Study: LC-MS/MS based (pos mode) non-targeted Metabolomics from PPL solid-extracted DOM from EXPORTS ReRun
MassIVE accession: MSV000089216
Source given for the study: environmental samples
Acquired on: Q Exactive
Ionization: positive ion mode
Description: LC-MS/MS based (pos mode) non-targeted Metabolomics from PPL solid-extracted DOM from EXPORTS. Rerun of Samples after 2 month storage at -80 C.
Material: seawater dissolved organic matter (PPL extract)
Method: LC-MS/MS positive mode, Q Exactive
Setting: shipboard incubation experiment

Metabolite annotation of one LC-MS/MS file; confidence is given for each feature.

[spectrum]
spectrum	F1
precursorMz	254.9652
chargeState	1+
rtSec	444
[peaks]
(69.0706,6)
(91.0547,41) <C7H7+>
(92.0625,44) <C7H8+•>
(105.0335,10) <C7H5O+>
(119.0492,12) <C8H7O+>
(120.0573,114) <C8H8O+•>
(170.9806,25) <C7H8Br+ (loss of C3O3)>
(181.1011,5)
(184.9416,52)
(198.9753,12) <C8H8BrO+ (loss of C2O2)>
(209.0959,6)
(209.1337,7)
(211.9471,9)
(213.1273,7)
(226.9701,233) <C9H8BrO2+ (loss of CO)>
(227.1065,8)
(239.9418,16)
(254.9650,1000) <precursor>
ID: Ion formula C10H8BrO3+; adduct and structure open. (p = 0.96)

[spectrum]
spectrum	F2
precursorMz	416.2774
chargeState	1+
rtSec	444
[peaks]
(55.0549,59) <C4H7+>
(57.0706,271) <C4H9+>
(74.0971,1000)
(83.0861,51) <C6H11+>
(91.0579,37)
(98.9845,73) <H4O4P+>
(101.0962,81) <C6H13O+>
(125.0007,30)
(143.0105,87) <C2H8O5P+>
(199.0730,24)
(243.0991,123) <C8H20O6P+>
(324.0931,100)
(343.1875,53)
(359.0313,31)
ID: Ion formula C18H43NO7P+; adduct and structure open. Likely class: Organic phosphoric acids and derivatives. (p = 0.99)

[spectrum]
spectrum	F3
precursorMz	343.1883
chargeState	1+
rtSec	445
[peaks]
(55.0550,361) <C4H7+>
(57.0706,1000) <C4H9+>
(59.0498,63) <C3H7O+>
(74.0970,54)
(83.0861,221) <C6H11+>
(89.0602,61) <C4H9O2+>
(98.9846,467) <H4O4P+>
(101.0965,312) <C6H13O+>
(125.0000,125) <C2H6O4P+>
(143.0105,304) <C2H8O5P+>
(169.0251,21)
(187.0361,23)
(199.0735,52) <C6H16O5P+>
(243.0992,114) <C8H20O6P+>
(297.1840,20)
ID: C14H32O7P+; most likely C14H31O7P as [M+H]+. No structure assigned. Likely class: Organic phosphoric acids and derivatives. (p = 0.99).
Possible structures for C14H31O7P [M+H]+ (probability): bis(2-butoxyethyl) 2-hydroxyethyl phosphate, CCCCOCCOP(=O)(OCCO)OCCOCCCC, p=24% | CCCCOCCOCCOP(=O)(O)OCCOCCCC (in silico), p=5% | not listed, p=71%

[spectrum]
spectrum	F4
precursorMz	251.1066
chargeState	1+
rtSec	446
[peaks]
(59.0497,68) <C3H7O+>
(81.0704,53) <C6H9+>
(93.0703,37) <C7H9+>
(107.0857,39)
(147.1172,36)
(149.0601,37) <C9H9O2+>
(173.1321,37)
(191.1424,46)
(194.0729,605) <C14H10O+•>
(195.0805,70) <C14H11O+ (loss of C3H4O)>
(205.1017,44) <C16H13+ (loss of CH2O2)>
(205.1589,49)
(222.1034,91)
(223.1115,273) <C16H15O+ (loss of CO)>
(233.0964,306) <C17H13O+ (loss of H2O)>
(233.1197,41)
(233.1529,56)
(251.1066,1000) <precursor>
ID: Ion formula C17H15O2+; adduct and structure open. (p = 0.98)

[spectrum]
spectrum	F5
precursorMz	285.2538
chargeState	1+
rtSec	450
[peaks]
(71.0862,93) <C5H11+>
(85.0654,60) <C5H9O+>
(88.1126,234) <C5H14N+>
(110.0605,22)
(152.1438,29)
(170.1541,921) <C10H20NO+>
(180.1387,21)
(197.1649,57) <C11H21N2O+ (loss of C5H12O)>
(198.1490,1000) <C11H20NO2+ (loss of C5H13N)>
(240.2325,29)
(285.2544,58) <precursor>
ID: Ion formula C16H33N2O2+; adduct and structure open. Likely class: Fatty Acyls. (p = 1.00)

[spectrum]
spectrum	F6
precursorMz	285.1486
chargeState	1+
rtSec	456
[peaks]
(183.1169,512) <C14H15+>
(197.1334,33)
(225.1274,1000) <C16H17O+ (loss of C2H4O2)>
(240.2327,87)
(267.1381,207) <C18H19O2+ (loss of H2O)>
(285.1483,36) <precursor>
ID: Ion formula C18H21O3+; adduct and structure open. (p = 1.00)

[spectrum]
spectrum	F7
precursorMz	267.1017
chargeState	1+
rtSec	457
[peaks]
(95.0861,23)
(105.0701,26)
(117.9900,30)
(121.1017,23)
(133.0651,25)
(136.0014,38)
(147.0802,23)
(183.1170,169) <C14H15+ (loss of C3O3)>
(189.0548,1000) <C11H9O3+ (loss of C6H6)>
(207.0808,243) <C15H11O+ (loss of C2H4O2)>
(221.0953,29)
(221.1335,29)
(221.1541,26)
(223.1110,26)
(225.1276,229)
(231.0807,156) <C17H11O+ (loss of 2 H2O)>
(249.0910,528) <C17H13O2+ (loss of H2O)>
(267.1017,195) <precursor>
ID: Ion formula C17H15O3+; adduct and structure open. (p = 1.00)

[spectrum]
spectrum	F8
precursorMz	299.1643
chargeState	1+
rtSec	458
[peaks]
(107.0857,143) <C8H11+>
(119.0856,122) <C9H11+>
(133.1014,138) <C10H13+>
(143.0856,243) <C11H11+>
(149.9407,158)
(157.1018,168) <C12H13+>
(159.1173,143) <C12H15+>
(169.1013,136) <C13H13+>
(173.0964,145) <C12H13O+>
(195.1163,140)
(197.1324,118) <C15H17+>
(201.0908,145) <C13H13O2+ (loss of C6H10O)>
(225.0547,382)
(225.1636,482) <C17H21+ (loss of C2H2O3)>
(253.1590,315) <C18H21O+ (loss of CH2O2)>
(271.1687,346)
(281.1541,429) <C19H21O2+ (loss of H2O)>
(299.1634,1000) <precursor>
ID: Ion formula C19H23O3+; adduct and structure open. (p = 1.00)

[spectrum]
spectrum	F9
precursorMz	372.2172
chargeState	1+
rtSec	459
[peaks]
(53.9896,28)
(57.0705,116) <C4H9+>
(74.0971,1000) <C4H12N+>
(87.8629,34)
(96.0950,34)
(114.0917,39)
(221.8013,54)
(345.1568,179)
ID: Ion formula C22H30NO4+; adduct and structure open. (p = 0.97)

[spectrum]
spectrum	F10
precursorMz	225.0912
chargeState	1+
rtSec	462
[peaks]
(57.0705,78)
(75.0448,34)
(91.0543,41) <C7H7+>
(95.0857,30)
(109.0648,29)
(119.0857,36)
(147.0442,1000) <C9H7O2+ (loss of C6H6)>
(156.9752,109)
(157.9830,40)
(169.1002,37)
(178.0780,39)
(178.9571,94)
(179.0852,60) <C14H11+ (loss of CH2O2)>
(183.1168,40)
(201.9726,67)
(207.0581,35)
(207.0806,997) <C15H11O+ (loss of H2O)>
(225.0911,267) <precursor>
ID: C15H13O2+; most likely C15H12O2 as [M+H]+. No structure assigned. (p = 0.93)

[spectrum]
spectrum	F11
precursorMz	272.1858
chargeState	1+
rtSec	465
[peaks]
(57.0707,64) <C4H9+>
(74.0972,61)
(109.1019,49) <C8H13+>
(137.0960,73) <C9H13O+>
(151.1486,90) <C11H19+>
(167.1419,56)
(169.1864,47)
(195.1381,1000) <C12H19O2+ (loss of C2H7NO2)>
(218.0993,173)
(218.1245,80)
(255.1592,263) <C14H23O4+ (loss of NH3)>
ID: C14H26NO4+; most likely C14H22O4 as [M+NH4]+. No structure assigned. (p = 0.95)

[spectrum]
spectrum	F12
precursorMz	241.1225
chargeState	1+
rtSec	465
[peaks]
(91.0547,115) <C7H7+>
(107.0495,193) <C7H7O+>
(119.0855,99) <C9H11+>
(147.0442,289) <C9H7O2+ (loss of C7H10)>
(147.0806,647) <C10H11O+ (loss of C6H6O)>
(157.1010,119) <C12H13+ (loss of C4H4O2)>
(165.0910,205) <C10H13O2+ (loss of C6H4)>
(171.0808,208) <C12H11O+ (loss of C4H6O)>
(172.0882,116) <C12H12O+•>
(180.0923,93)
(185.0964,103) <C13H13O+ (loss of C3H4O)>
(195.1168,195) <C15H15+ (loss of CH2O2)>
(198.1038,105) <C14H14O+•>
(199.1114,142)
(213.1277,179) <C15H17O+ (loss of CO)>
(223.1114,118)
(226.0990,158) <C15H14O2+•>
(241.1224,1000) <precursor>
ID: Ion formula C16H17O2+; adduct and structure open. (p = 0.99)

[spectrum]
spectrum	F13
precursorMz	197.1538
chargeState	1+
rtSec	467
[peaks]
(55.0549,65) <C4H7+>
(57.0706,1000) <C4H9+>
(81.0703,26)
(83.0861,509) <C6H11+>
(95.0860,243) <C7H11+>
(109.1016,92) <C8H13+ (loss of C4H8O2)>
(113.0964,46) <C7H13O+ (loss of C5H8O)>
(151.1483,361) <C11H19+ (loss of CH2O2)>
(169.1588,130) <C11H21O+ (loss of CO)>
(197.1535,66) <precursor>
ID: Ion formula C12H21O2+; adduct and structure open. (p = 1.00)

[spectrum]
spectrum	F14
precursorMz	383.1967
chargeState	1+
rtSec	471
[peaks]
(74.0969,114) <C4H12N+>
(76.9930,37)
(114.0909,34)
(123.0803,30)
(171.1162,33)
(181.0648,1000) <C13H9O+>
(185.0956,39)
(218.2506,189)
(238.1218,128)
(253.1596,38)
(257.1555,31)
(266.1181,73) <C17H16NO2+>
(303.3450,38)
ID: C22H27N2O4+; most likely C22H26N2O4 as [M+H]+. No structure assigned. (p = 0.93)

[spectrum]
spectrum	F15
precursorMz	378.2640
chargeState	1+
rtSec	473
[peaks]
(57.0161,41)
(57.0705,117) <C4H9+>
(74.0971,1000) <C4H12N+>
(84.0069,47)
(175.0842,125)
ID: Ion formula C22H36NO4+; adduct and structure open. (p = 0.99).
Possible structures for C22H35NO4 [M+H]+ (probability): p-nitrophenyl palmitate, CCCCCCCCCCCCCCCC(=O)Oc1ccc([N+](=O)[O-])cc1, p=13% | pentadecyl 4-nitrobenzoate, CCCCCCCCCCCCCCCOC(=O)c1ccc([N+](=O)[O-])cc1, p=5% | not listed, p=82%

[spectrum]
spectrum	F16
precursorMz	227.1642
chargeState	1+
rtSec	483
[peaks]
(55.0550,760) <C4H7+>
(57.0706,347) <C4H9+>
(67.0549,344) <C5H7+>
(69.0706,720) <C5H9+>
(79.0549,241) <C6H7+>
(81.0705,725) <C6H9+>
(83.0861,1000) <C6H11+>
(93.0705,395) <C7H9+>
(95.0861,614) <C7H11+>
(97.0653,298) <C6H9O+>
(97.1017,572) <C7H13+>
(100.1125,519)
(107.0859,560) <C8H11+>
(109.1016,157) <C8H13+>
(111.0807,182) <C7H11O+>
(121.1015,420) <C9H13+>
(125.0963,164) <C8H13O+>
(163.1483,393) <C12H19+ (loss of CH2O2 + H2O)>
ID: Ion formula C13H23O3+; adduct and structure open. (p = 1.00)

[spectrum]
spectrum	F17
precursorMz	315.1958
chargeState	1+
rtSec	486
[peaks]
(57.0705,113) <C4H9+>
(95.0860,72) <C7H11+>
(119.0859,70) <C9H11+>
(145.1012,64) <C11H13+>
(157.1008,61) <C12H13+>
(159.1168,93) <C12H15+>
(171.1172,73) <C13H15+>
(209.1326,106) <C16H17+>
(217.7702,158)
(217.7967,100)
(251.1799,82) <C19H23+ (loss of CH2O2 + H2O)>
(255.1386,82) <C17H19O2+ (loss of C3H8O)>
(269.1549,82) <C18H21O2+ (loss of C2H6O)>
(269.1906,67) <C19H25O+ (loss of CH2O2)>
(297.1507,61)
(297.1851,343) <C20H25O2+ (loss of H2O)>
(303.3376,71)
(315.1956,1000) <precursor>
ID: Ion formula C20H27O3+; adduct and structure open. (p = 0.99)

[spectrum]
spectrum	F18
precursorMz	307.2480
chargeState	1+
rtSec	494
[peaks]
(57.0706,187) <C4H9+>
(59.0499,1000) <C3H7O+>
(95.0858,92) <C7H11+>
(109.0657,55) <C7H9O+>
(115.1115,57) <C7H15O+>
(145.1005,47)
(150.1092,41)
(181.9721,59)
(187.1107,57)
(217.7577,274)
(271.1688,54)
(284.0946,60)
(303.3255,66)
ID: C16H35O5+; most likely C16H34O5 as [M+H]+. No structure assigned. Likely class: Organooxygen compounds. (p = 0.92).
Possible structures for C16H34O5 [M+H]+ (probability): CCCCOCC(C)OCC(C)OCC(C)OCC(C)O, p=30% | 3-[3-[3-(3-butoxypropoxy)propoxy]propoxy]propan-1-ol, CCCCOCCCOCCCOCCCOCCCO, p=24% | 2-[2-[2-(2-butoxypropoxy)propoxy]propoxy]propan-1-ol, CCCCOC(C)COC(C)COC(C)COC(C)CO, p=5% | not listed, p=41%

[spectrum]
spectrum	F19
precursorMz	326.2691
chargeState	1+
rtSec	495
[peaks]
(57.0704,134) <C4H9+>
(74.0971,1000) <C4H12N+>
(115.9117,40)
(126.8347,43)
(128.9385,37)
(154.0406,39)
(220.9065,108)
(220.9319,82)
(248.8780,49)
ID: Ion formula C19H36NO3+; adduct and structure open. (p = 0.96)

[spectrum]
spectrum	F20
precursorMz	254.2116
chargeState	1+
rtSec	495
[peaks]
(57.0706,445) <C4H9+>
(67.0549,501) <C5H7+>
(69.0705,884) <C5H9+>
(71.0862,319) <C5H11+>
(81.0705,656) <C6H9+>
(83.0861,583) <C6H11+>
(93.0704,280) <C7H9+>
(95.0860,964) <C7H11+>
(97.1017,389) <C7H13+>
(107.0859,288) <C8H11+>
(109.1015,726) <C8H13+>
(121.1014,502) <C9H13+>
(135.1170,430) <C10H15+>
(138.1279,325) <C9H16N+>
(152.1434,443) <C10H18N+>
(191.1796,328) <C14H23+ (loss of CH5NO2)>
(208.2060,825) <C14H26N+ (loss of CH2O2)>
(254.2117,1000) <precursor>
ID: Ion formula C15H28NO2+; adduct and structure open. (p = 0.99)

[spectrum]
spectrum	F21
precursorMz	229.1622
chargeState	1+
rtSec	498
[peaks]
(55.0550,72) <C4H7+>
(57.0706,60) <C4H9+>
(62.9904,70) <CH3OS+>
(69.0704,84) <C5H9+>
(77.0061,87) <C2H5OS+>
(81.0704,144) <C6H9+>
(83.0863,130) <C6H11+>
(91.0219,128) <C3H7OS+>
(95.0863,179) <C7H11+>
(97.1015,66) <C7H13+>
(105.0377,156) <C4H9OS+>
(109.1016,259) <C8H13+>
(123.1172,262) <C9H15+>
(179.1798,138) <C13H23+ (loss of H2OS)>
(183.1163,79)
(187.1114,91)
(201.1268,74)
(229.1618,1000) <precursor>
ID: Tentative composition C13H25OS+. (p = 0.56)

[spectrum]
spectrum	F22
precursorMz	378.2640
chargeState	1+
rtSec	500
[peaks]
(57.0707,102) <C4H9+>
(74.0971,1000) <C4H12N+>
(105.8471,34)
(189.1269,33)
(217.7852,85)
(217.8109,129)
(303.3360,53)
ID: Ion formula C22H36NO4+; adduct and structure open. (p = 1.00).
Possible structures for C22H35NO4 [M+H]+ (probability): p-nitrophenyl palmitate, CCCCCCCCCCCCCCCC(=O)Oc1ccc([N+](=O)[O-])cc1, p=8% | pentadecyl 4-nitrobenzoate, CCCCCCCCCCCCCCCOC(=O)c1ccc([N+](=O)[O-])cc1, p=3% | not listed, p=89%

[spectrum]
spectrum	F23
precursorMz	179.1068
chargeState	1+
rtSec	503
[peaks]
(57.0342,1000) <C3H5O+>
(57.0705,110) <C4H9+>
(69.0706,144) <C5H9+>
(83.0497,176) <C5H7O+ (loss of C6H8O)>
(95.0858,128) <C7H11+ (loss of C4H4O2)>
(96.8969,153)
(96.9380,126)
(102.9485,114)
(119.0856,118) <C9H11+ (loss of C2H4O2)>
(121.1013,117) <C9H13+ (loss of C2H2O2)>
(123.0808,170) <C8H11O+ (loss of C3H4O)>
(137.9227,262)
(140.9513,110)
(151.0755,288) <C9H11O2+ (loss of C2H4)>
(155.9334,542)
(155.9749,484)
(161.1323,154)
(179.1067,810) <precursor>
ID: Ion formula C11H15O2+; adduct and structure open. (p = 1.00)

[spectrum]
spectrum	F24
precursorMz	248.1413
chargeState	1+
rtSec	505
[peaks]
(55.0549,194) <C4H7+>
(67.0549,445) <C5H7+>
(69.0705,528) <C5H9+>
(79.0548,317) <C6H7+>
(81.0704,718) <C6H9+>
(83.0861,315) <C6H11+>
(93.0704,1000) <C7H9+>
(95.0860,345) <C7H11+>
(107.0859,545) <C8H11+>
(119.0259,104) <C6H8K+>
(121.1013,186) <C9H13+>
(129.0467,188)
(135.1168,200) <C10H15+>
(149.1325,495) <C11H17+ (loss of C2H6KNO)>
(159.1170,264) <C12H15+ (loss of CH8KNO)>
(177.1274,216) <C12H17O+ (loss of CH6KN)>
(195.1372,138)
(231.1154,101) <C13H20KO+ (loss of NH3)>
ID: Ion formula C13H23KNO+; adduct and structure open. Another ion of the same compound would help confirm this. (p = 0.97)

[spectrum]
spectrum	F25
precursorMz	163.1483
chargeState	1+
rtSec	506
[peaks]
(55.0548,41) <C4H7+>
(69.0704,90) <C5H9+ (loss of C7H10)>
(79.0549,92) <C6H7+ (loss of C6H12)>
(80.9455,199)
(81.0706,166) <C6H9+ (loss of C6H10)>
(93.0705,220) <C7H9+ (loss of C5H10)>
(95.0861,125) <C7H11+ (loss of C5H8)>
(98.9562,69)
(105.0340,277)
(105.0702,54) <C8H9+ (loss of C4H10)>
(107.0859,1000) <C8H11+ (loss of C4H8)>
(113.9639,76)
(116.9665,291)
(121.1014,230) <C9H13+ (loss of C3H6)>
(135.1167,102) <C10H15+ (loss of C2H4)>
(139.9822,580)
(145.1016,41)
(163.1482,726) <precursor>
ID: Ion formula C12H19+; adduct and structure open. Possibly formed in the source. (p = 0.96)

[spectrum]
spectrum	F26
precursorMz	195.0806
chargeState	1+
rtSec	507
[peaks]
(152.0623,55)
(165.0699,68) <C13H9+ (loss of CH2O)>
(166.0776,26)
(167.0856,1000) <C13H11+ (loss of CO)>
(195.0806,189) <precursor>
ID: Ion formula C14H11O+; adduct and structure open. (p = 1.00)

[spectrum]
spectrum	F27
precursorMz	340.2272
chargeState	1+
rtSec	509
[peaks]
(57.0705,111) <C4H9+>
(58.0656,44) <C3H8N+>
(74.0970,1000) <C4H12N+>
(86.0606,49) <C4H8NO+>
(105.0335,39)
(218.7442,201)
(268.1476,36)
(324.3289,40)
ID: Tentative composition C22H30NO2+. (p = 0.72)

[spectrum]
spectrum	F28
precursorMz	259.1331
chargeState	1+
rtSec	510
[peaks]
(57.0706,65) <C4H9+>
(67.0548,47) <C5H7+>
(81.0704,36)
(83.0859,51) <C6H11+>
(105.0339,1000) <C7H5O+>
(107.0858,31)
(109.1015,215) <C8H13+>
(111.0808,24)
(137.0964,121) <C9H13O+>
(145.1010,28)
(157.1013,40) <C12H13+>
(159.1172,24)
(171.1164,41) <C13H15+ (loss of C3H4O3)>
(185.0959,25)
(213.1268,46)
(213.1640,32)
(241.1214,32)
(259.1350,103) <precursor>
ID: Ion formula C16H19O3+; adduct and structure open. (p = 1.00)

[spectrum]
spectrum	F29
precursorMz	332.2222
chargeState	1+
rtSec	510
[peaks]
(57.0705,115) <C4H9+>
(74.0970,1000) <C4H12N+>
(214.2002,34)
(303.3135,41)
(308.8986,41)
ID: Ion formula C20H30NO3+; adduct and structure open. (p = 0.98)
